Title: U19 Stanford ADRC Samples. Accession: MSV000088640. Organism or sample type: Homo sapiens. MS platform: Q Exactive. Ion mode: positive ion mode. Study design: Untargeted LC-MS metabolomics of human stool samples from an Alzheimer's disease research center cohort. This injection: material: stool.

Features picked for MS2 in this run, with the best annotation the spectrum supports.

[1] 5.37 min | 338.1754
(60.0449; 23) <C2H6NO+>;
(69.0703; 22) <C5H9+>;
(84.0809; 17) <C5H10N+>;
(86.0966; 38) <C5H12N+>;
(112.0759; 100) <C6H10NO+>;
(131.0495; 41) <C9H7O+>;
(133.0651; 30) <C9H9O+>;
(135.0444; 23) <C8H7O2+>;
(138.0918; 8) <C8H12NO+>;
(159.0442; 80) <C10H7O2+ (C11H17NO lost)>;
(160.0472; 9);
(161.0597; 19) <C10H9O2+ (C11H15NO lost)>;
(179.1308; 22) <C11H17NO+•>;
(187.0759; 14) <C12H11O2+ (C9H13NO lost)>;
(211.0758; 8) <C14H11O2+ (C7H13NO lost)>;
(213.0912; 8) <C14H13O2+ (C7H11NO lost)>;
(218.1541; 11) <C14H20NO+ (C7H4O2 lost)>;
(225.0914; 10) <C15H13O2+ (C6H11NO lost)>;
(227.1068; 15) <C15H15O2+ (C6H9NO lost)>;
(253.0861; 31) <C16H13O3+ (C5H11N lost)>;
(255.1018; 23) <C16H15O3+ (C5H9N lost)>;
(338.1756; 18) <precursor>
Best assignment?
Ion formula C21H24NO3+; adduct and structure open. (p = 0.97)

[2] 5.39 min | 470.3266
(60.0812; 8) <C3H10N+>;
(67.0546; 11) <C5H7+>;
(69.0703; 3);
(79.0545; 9) <C6H7+>;
(81.0701; 11) <C6H9+>;
(85.0286; 100) <C4H5O2+>;
(86.0320; 4);
(91.0543; 7) <C7H7+>;
(93.0700; 9) <C7H9+>;
(95.0856; 8) <C7H11+>;
(105.0702; 5) <C8H9+>;
(107.0857; 4);
(109.1014; 3);
(117.0701; 4) <C9H9+>;
(119.0858; 3);
(121.1014; 4);
(129.0703; 3);
(131.0859; 6) <C10H11+>;
(133.1015; 3);
(135.1169; 4);
(171.1171; 3);
(470.3266; 17) <precursor>
Best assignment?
Ion formula C29H44NO4+; adduct and structure open. (p = 0.99)

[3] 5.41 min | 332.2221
(57.0704; 12) <C4H9+>;
(69.0703; 4) <C5H9+>;
(72.0811; 4);
(74.0967; 48) <C4H12N+>;
(86.0966; 7) <C5H12N+>;
(135.0444; 100) <C8H7O2+ (C12H23NO lost)>;
(136.0478; 8);
(149.0600; 5) <C9H9O2+ (C11H21NO lost)>;
(210.1857; 7) <C13H24NO+ (C7H6O2 lost)>;
(241.1226; 4);
(332.2223; 13) <precursor>
What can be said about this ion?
Ion formula C20H30NO3+; adduct and structure open. (p = 1.00)

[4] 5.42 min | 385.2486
(69.0702; 3);
(84.0809; 4) <C5H10N+>;
(85.0887; 2);
(86.0966; 6) <C5H12N+>;
(112.0759; 30) <C6H10NO+>;
(113.0793; 2);
(131.0495; 15) <C9H7O+>;
(133.0651; 2);
(138.0918; 4);
(161.0598; 16) <C10H9O2+>;
(162.0628; 2);
(164.1073; 3);
(179.1307; 27) <C11H17NO+•>;
(180.1340; 2);
(227.1066; 2);
(317.2070; 2);
(340.1909; 100) <C21H26NO3+ (C2H7N lost)>;
(341.1943; 22)
Best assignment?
Likely formula C23H32N2O3 ([M+H]+, ion C23H33N2O3+). (p = 0.97)

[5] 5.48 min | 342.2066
(69.0702; 4);
(71.0859; 2);
(84.0809; 4);
(86.0966; 21) <C5H12N+>;
(103.0543; 3);
(105.0337; 68) <C7H5O+>;
(106.0370; 3);
(112.0759; 12) <C6H10NO+>;
(131.0495; 31) <C9H7O+>;
(132.0528; 3);
(135.0443; 23) <C8H7O2+>;
(161.0598; 22) <C10H9O2+ (C11H19NO lost)>;
(162.0632; 2);
(163.0755; 100) <C10H11O2+ (C11H17NO lost)>;
(164.0789; 6);
(168.1385; 2);
(181.1464; 4);
(215.1069; 2);
(220.1698; 3);
(227.1066; 2);
(229.1224; 3);
(342.2068; 14) <precursor>
What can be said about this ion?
Ion formula C21H28NO3+; adduct and structure open. (p = 1.00)

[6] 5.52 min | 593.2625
(55.0504; 2);
(66.8850; 2);
(91.8920; 8);
(142.9387; 3);
(164.9208; 4);
(306.3155; 3);
(308.1259; 100) <C17H19NNaO3+>;
(309.1298; 18);
(424.6933; 3);
(449.2979; 3);
(497.7206; 3);
(531.6155; 3);
(573.9520; 3);
(581.7974; 3);
(593.2629; 30) <precursor>
What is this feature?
Ion formula C34H38N2NaO6+; adduct and structure open. This ion alone may not settle the call. (p = 0.97)

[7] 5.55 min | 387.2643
(60.0449; 41) <C2H6NO+>;
(67.0547; 7) <C5H7+>;
(69.0702; 7) <C5H9+>;
(81.0702; 5) <C6H9+>;
(86.0966; 46) <C5H12N+>;
(88.0395; 11) <C3H6NO2+>;
(89.0599; 6);
(90.9770; 4);
(106.0501; 82) <C3H8NO3+>;
(107.0492; 5) <C7H7O+>;
(112.0759; 22) <C6H10NO+>;
(123.0444; 30) <C7H7O2+>;
(135.0445; 40) <C8H7O2+>;
(161.0597; 9) <C10H9O2+>;
(163.0755; 14) <C10H11O2+>;
(229.1225; 21) <C15H17O2+ (C8H18N2O lost)>;
(230.1258; 6);
(301.1801; 8) <C19H25O3+ (C4H10N2 lost)>;
(342.2068; 100) <C21H28NO3+ (C2H7N lost)>;
(343.2107; 17);
(369.3342; 4);
(370.2376; 4) <C23H32NO3+ (NH3 lost)>
What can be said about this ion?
Ion formula C23H35N2O3+; adduct and structure open. (p = 0.94)

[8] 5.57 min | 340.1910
(60.0449; 6) <C2H6NO+>;
(62.0605; 13) <C2H8NO+>;
(69.0702; 16) <C5H9+>;
(84.0810; 18) <C5H10N+>;
(86.0966; 100) <C5H12N+>;
(98.0965; 12) <C6H12N+>;
(103.0542; 5) <C8H7+>;
(107.0857; 5) <C8H11+>;
(112.0759; 93) <C6H10NO+>;
(113.0792; 4);
(131.0495; 45) <C9H7O+>;
(135.0444; 82) <C8H7O2+>;
(138.0916; 10) <C8H12NO+>;
(161.0598; 39) <C10H9O2+ (C11H17NO lost)>;
(164.1071; 6) <C10H14NO+ (C11H12O2 lost)>;
(179.1308; 33) <C11H17NO+•>;
(199.1122; 8) <C14H15O+ (C7H11NO2 lost)>;
(227.1070; 5) <C15H15O2+ (C6H11NO lost)>;
(229.1225; 55) <C15H17O2+ (C6H9NO lost)>;
(255.1017; 4) <C16H15O3+ (C5H11N lost)>;
(296.2957; 5);
(340.1909; 66) <precursor>
Identity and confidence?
Ion formula C21H26NO3+; adduct and structure open. Likely class: Benzodioxoles. (p = 1.00)
